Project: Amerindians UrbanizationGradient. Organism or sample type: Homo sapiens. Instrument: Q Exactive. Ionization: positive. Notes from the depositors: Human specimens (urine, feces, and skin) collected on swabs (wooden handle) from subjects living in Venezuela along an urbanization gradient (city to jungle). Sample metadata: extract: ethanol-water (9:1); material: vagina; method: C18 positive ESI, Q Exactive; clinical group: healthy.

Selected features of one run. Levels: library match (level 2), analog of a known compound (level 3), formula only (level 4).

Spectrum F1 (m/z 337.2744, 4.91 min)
- 337.274 100% [C21H37O3+ precursor]
- 133.101 12%
- 123.117 13% [C9H15+]
- 121.101 13%
- 119.086 13% [C9H11+]
- 109.101 28% [C8H13+]
- 107.086 18% [C8H11+]
- 97.101 15% [C7H13+]
- 95.086 60% [C7H11+]
- 93.070 23% [C7H9+]
- 91.054 11% [C7H7+]
- 83.086 27% [C6H11+]
- 81.070 63% [C6H9+]
- 79.055 15% [C6H7+]
- 69.070 46% [C5H9+]
- 67.055 51% [C5H7+]
- 57.034 21% [C3H5O+]
- 55.055 23% [C4H7+]
ID: Composition C21H37O3+; not identified further. Confidence 1.00.

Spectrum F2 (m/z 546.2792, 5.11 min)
- 459.249 6%
- 339.290 18% [C21H39O3+]
- 227.128 5% [C12H19O4+]
- 207.998 66% [C3H8NNaO6P+]
- 184.074 100%
- 125.096 6%
- 120.966 23%
- 110.021 8% [C3H5NNaO2+]
- 109.101 5% [C8H13+]
- 107.086 5% [C8H11+]
- 104.107 10% [C5H14NO+]
- 97.101 6% [C7H13+]
- 95.086 8% [C7H11+]
- 86.097 12% [C5H12N+]
- 83.086 7% [C6H11+]
- 81.070 7% [C6H9+]
- 69.070 5% [C5H9+]
- 67.055 5% [C5H7+]
ID: Composition C24H46NNaO9P+; not identified further. Another ion of the same compound would help confirm this. Confidence 0.93.

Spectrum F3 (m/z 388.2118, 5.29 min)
- 339.310 15%
- 335.294 20%
- 164.079 36%
- 163.076 100% [C10H11O2+]
- 135.117 15% [C10H15+]
- 125.096 14%
- 121.101 19%
- 109.101 23% [C8H13+]
- 107.086 17% [C8H11+]
- 106.050 31%
- 105.034 36% [C7H5O+]
- 97.101 15% [C7H13+]
- 95.086 31% [C7H11+]
- 93.070 16% [C7H9+]
- 83.086 16% [C6H11+]
- 81.070 30% [C6H9+]
- 67.055 13% [C5H7+]
- 60.045 15%
ID: Composition C22H30NO5+; not identified further. Confidence 0.98.

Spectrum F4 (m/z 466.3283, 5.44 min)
- 466.329 28% [C23H49NO6P+ precursor]
- 448.317 19%
- 312.326 48% [C20H42NO+]
- 295.318 6%
- 294.315 100% [C20H40N+]
- 155.011 6% [C3H8O5P+]
- 133.086 8%
- 109.101 6%
- 97.101 6% [C7H13+]
- 95.086 11% [C7H11+]
- 89.060 16%
- 85.101 8%
- 84.081 9% [C5H10N+]
- 83.086 7%
- 81.070 8%
- 71.086 14%
- 69.070 7%
- 57.070 15%
ID: Tentative: LPE O-18:1 (C23H48NO6P, [M+H]+).

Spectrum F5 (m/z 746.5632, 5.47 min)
- 447.347 3%
- 221.139 3%
- 184.074 12% [C9H12O4+•]
- 183.211 3%
- 177.112 16% [C8H17O4+]
- 133.086 57%
- 131.070 4%
- 117.091 8% [C6H13O2+]
- 113.133 3%
- 99.117 4%
- 97.101 3%
- 89.060 100% [C4H9O2+]
- 87.044 13% [C4H7O2+]
- 85.101 21% [C6H13+]
- 73.065 7% [C4H9O+]
- 71.086 31% [C5H11+]
- 69.070 3%
- 57.070 29% [C4H9+]
ID: C37H80NO13+; most likely C37H76O13 as [M+NH4]+. No structure assigned. Confidence 0.98.
Candidates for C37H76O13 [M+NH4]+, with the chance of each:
CCCCCCCCCCCCCOCCOCCOCCOCCOCCOCCOCCOCCOCCOCCOCCOCCO: 0.30
CC(C)CCCCCCCCCCOCCOCCOCCOCCOCCOCCOCCOCCOCCOCCOCCOCCO: 0.06
something else: 0.64

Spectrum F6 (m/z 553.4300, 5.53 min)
- 447.347 4%
- 177.112 12% [C8H17O4+]
- 133.086 52%
- 117.091 3%
- 109.101 3%
- 107.070 2%
- 99.117 3%
- 97.101 3%
- 95.086 3%
- 89.060 100% [C4H9O2+]
- 87.044 6% [C4H7O2+]
- 85.101 19% [C6H13+]
- 83.086 3%
- 81.070 3%
- 73.065 5% [C4H9O+]
- 71.086 27% [C5H11+]
- 69.070 3%
- 57.070 25% [C4H9+]
ID: C29H61O9+; most likely C29H60O9 as [M+H]+. No structure assigned. Confidence 0.98.
Candidates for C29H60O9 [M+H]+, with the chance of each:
CCCCCCCCCCCCCOCCOCCOCCOCCOCCOCCOCCOCCO: 0.27
CCCCCCC(C)CCCCCOCCOCCOCCOCCOCCOCCOCCOCCO (in silico): 0.03
something else: 0.70

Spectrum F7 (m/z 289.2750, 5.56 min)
- 271.242 4%
- 191.180 52% [C14H23+ (C3H14O3 lost)]
- 151.076 7%
- 149.133 3%
- 135.117 6% [C10H15+]
- 121.101 6%
- 109.101 7% [C8H13+]
- 107.070 68% [C4H11O3+]
- 105.070 3%
- 99.117 4% [C7H15+]
- 95.086 9% [C7H11+]
- 93.070 4% [C7H9+]
- 89.060 72%
- 85.101 58% [C6H13+]
- 81.070 5% [C6H9+]
- 71.086 98% [C5H11+]
- 69.070 4% [C5H9+]
- 57.070 100% [C4H9+]
ID: C17H37O3+; most likely C17H36O3 as [M+H]+. No structure assigned. Class: Organooxygen compounds. Confidence 0.97.
Candidates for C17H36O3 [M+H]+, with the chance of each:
2-(2-tridecoxyethoxy)ethanol, CCCCCCCCCCCCCOCCOCCO: 0.27
something else: 0.73

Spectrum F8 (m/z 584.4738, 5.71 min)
- 567.446 4% [C30H63O9+ (NH3 lost)]
- 371.228 3%
- 285.279 4% [C18H37O2+]
- 221.138 3% [C10H21O5+]
- 177.112 14% [C8H17O4+]
- 133.086 47%
- 117.091 6% [C6H13O2+]
- 111.117 3% [C8H15+]
- 99.117 2% [C7H15+]
- 97.101 5% [C7H13+]
- 89.060 100% [C4H9O2+]
- 87.044 5% [C4H7O2+]
- 85.101 19% [C6H13+]
- 83.086 4% [C6H11+]
- 73.065 7% [C4H9O+]
- 71.086 27% [C5H11+]
- 69.070 4% [C5H9+]
- 57.070 23% [C4H9+]
ID: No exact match. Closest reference: Polidocanol, CCCCCCCCCCCCOCCOCCOCCOCCOCCOCCOCCOCCOCCO ([M+NH4]+ 600.4681), shifted by -15.9949 (-O). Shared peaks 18, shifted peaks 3. That gives C30H62O9 ([M+NH4]+). Likely change: one oxygen fewer (a deoxy form). Treat the relationship as a lead only.

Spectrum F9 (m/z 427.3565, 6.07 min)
- 427.357 100% [C29H47O2+ precursor]
- 409.346 68% [C29H45O+ (H2O lost)]
- 381.352 18%
- 369.315 20%
- 161.133 19% [C12H17+]
- 159.117 21% [C12H15+]
- 147.117 23% [C11H15+]
- 145.101 20% [C11H13+]
- 135.117 21% [C10H15+]
- 133.101 18%
- 123.117 42% [C9H15+]
- 121.101 27%
- 109.101 36% [C8H13+]
- 107.086 24% [C8H11+]
- 95.086 50% [C7H11+]
- 83.086 19% [C6H11+]
- 81.070 36% [C6H9+]
- 69.070 27% [C5H9+]
ID: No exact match. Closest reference: 22R-hydroxycholesterol (LMST01010086), CC(C)CCC(O)C(C)C1CCC2C3CC=C4CC(O)CCC4(C)C3CCC12C ([M+H-H2O]+ 385.3465), shifted by +42.0106 (+C2H2O). (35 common, 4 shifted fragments) That gives C29H47O2+. The formula is firmer than the structure.

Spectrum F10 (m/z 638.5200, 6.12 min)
- 200.172 4%
- 199.169 100% [C12H23O2+]
- 177.112 5%
- 167.106 4% [C10H15O2+]
- 153.091 6% [C9H13O2+]
- 133.086 14%
- 111.081 4% [C7H11O+]
- 109.101 5% [C8H13+]
- 99.044 5% [C5H7O2+]
- 95.086 6% [C7H11+]
- 89.060 29%
- 87.044 5% [C4H7O2+]
- 85.101 10% [C6H13+]
- 81.070 7% [C6H9+]
- 73.065 5% [C4H9O+]
- 71.086 12% [C5H11+]
- 69.070 5% [C5H9+]
- 57.070 10% [C4H9+]
ID: C34H72NO9+; most likely C34H68O9 as [M+NH4]+. No structure assigned. Confidence 1.00.
Candidates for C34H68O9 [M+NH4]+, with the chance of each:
CCCCCCCCCCOCCOCCOCCOCCOCCOCCOCCOC(=O)CCCCCCCCC: 0.49
something else: 0.51

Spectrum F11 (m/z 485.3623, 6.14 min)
- 467.351 9% [C31H47O3+ (H2O lost)]
- 439.361 11%
- 439.318 12%
- 421.310 100% [C29H41O2+ (C2H8O2 lost)]
- 393.315 25% [C28H41O+ (C3H8O3 lost)]
- 121.101 10%
- 111.117 8% [C8H15+]
- 109.101 13% [C8H13+]
- 109.065 10% [C7H9O+]
- 107.086 8% [C8H11+]
- 97.101 13% [C7H13+]
- 95.086 18% [C7H11+]
- 93.070 7% [C7H9+]
- 83.086 13% [C6H11+]
- 81.070 14% [C6H9+]
- 71.086 8% [C5H11+]
- 69.070 11% [C5H9+]
- 57.070 10% [C4H9+]
ID: The ion is best explained as C31H49O4+.

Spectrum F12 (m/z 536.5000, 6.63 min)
- 298.273 17% [C18H36NO2+]
- 282.279 25% [C18H36NO+]
- 281.294 12%
- 280.263 61% [C18H34NO+]
- 264.268 29% [C18H34N+]
- 262.253 13% [C18H32N+]
- 209.117 10% [C12H17O3+]
- 207.102 21%
- 121.101 10%
- 109.102 16% [C8H13+]
- 99.044 44% [C5H7O2+]
- 95.086 26% [C7H11+]
- 89.060 19%
- 81.070 27% [C6H9+]
- 71.086 16% [C5H11+]
- 67.055 11% [C5H7+]
- 60.045 100% [C2H6NO+]
- 57.070 19% [C4H9+]
ID: Composition C34H66NO3+; not identified further. Confidence 0.99.

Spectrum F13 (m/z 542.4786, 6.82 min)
- 195.138 100% [C12H19O2+]
- 177.128 28% [C12H17O+]
- 159.117 47% [C12H15+]
- 151.112 20% [C10H15O+]
- 149.133 20% [C11H17+]
- 135.117 15% [C10H15+]
- 133.101 17%
- 121.101 16%
- 113.060 18% [C6H9O2+]
- 109.101 13% [C8H13+]
- 107.086 19% [C8H11+]
- 101.060 70% [C5H9O2+]
- 95.086 21% [C7H11+]
- 93.070 19% [C7H9+]
- 85.065 27% [C5H9O+]
- 81.070 40% [C6H9+]
- 67.055 12% [C5H7+]
- 57.070 12% [C4H9+]
ID: Formula only (level 4): C32H60O5, [M+NH4]+.

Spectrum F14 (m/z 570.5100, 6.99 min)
- 297.241 20% [C18H33O3+]
- 279.232 94% [C18H31O2+]
- 261.222 12% [C18H29O+]
- 251.238 15% [C17H31O+]
- 183.138 100% [C11H19O2+]
- 169.159 11% [C11H21O+]
- 153.128 14% [C10H17O+]
- 141.127 13% [C9H17O+]
- 123.117 13% [C9H15+]
- 121.102 15%
- 109.101 18% [C8H13+]
- 107.086 11% [C8H11+]
- 95.086 25% [C7H11+]
- 83.086 11% [C6H11+]
- 81.070 30% [C6H9+]
- 71.086 14% [C5H11+]
- 69.070 15% [C5H9+]
- 57.071 13% [C4H9+]
ID: C34H68NO5+; most likely C34H64O5 as [M+NH4]+. No structure assigned. Confidence 0.88.

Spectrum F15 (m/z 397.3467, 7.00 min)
- 397.347 100% [C28H45O+ precursor]
- 355.377 6%
- 261.258 5% [C19H33+]
- 175.112 3% [C12H15O+]
- 163.149 4% [C12H19+]
- 161.096 3% [C11H13O+]
- 157.101 3% [C12H13+]
- 135.117 4% [C10H15+]
- 121.101 3%
- 109.101 4% [C8H13+]
- 107.086 3% [C8H11+]
- 107.049 3% [C7H7O+]
- 97.101 4% [C7H13+]
- 95.086 9% [C7H11+]
- 83.086 3% [C6H11+]
- 81.070 20% [C6H9+]
- 71.086 4% [C5H11+]
- 57.070 4% [C4H9+]
ID: C28H45O+; most likely C28H44O as [M+H]+. No structure assigned. Confidence 0.76.
Candidates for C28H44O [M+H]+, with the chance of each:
campesta-3,5-dien-7-one, CC(C)C(C)CCC(C)C1CCC2C3C(=O)C=C4C=CCCC4(C)C3CCC12C: 0.10
something else: 0.90

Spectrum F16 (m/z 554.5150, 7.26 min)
- 536.502 3%
- 518.494 7% [C34H64NO2+ (2 H2O lost)]
- 506.492 4% [C33H64NO2+ (CH4O2 lost)]
- 282.279 10% [C18H36NO+]
- 272.259 3%
- 265.272 7%
- 264.268 100% [C18H34N+]
- 252.268 24% [C17H34N+]
- 133.086 6%
- 95.086 4%
- 89.060 7%
- 85.101 3%
- 82.065 3%
- 81.070 4%
- 73.029 7% [C3H5O2+]
- 71.086 4%
- 69.070 3%
- 57.070 6% [C4H9+]
ID: C34H68NO4+; most likely C34H67NO4 as [M+H]+. No structure assigned. Confidence 0.96.
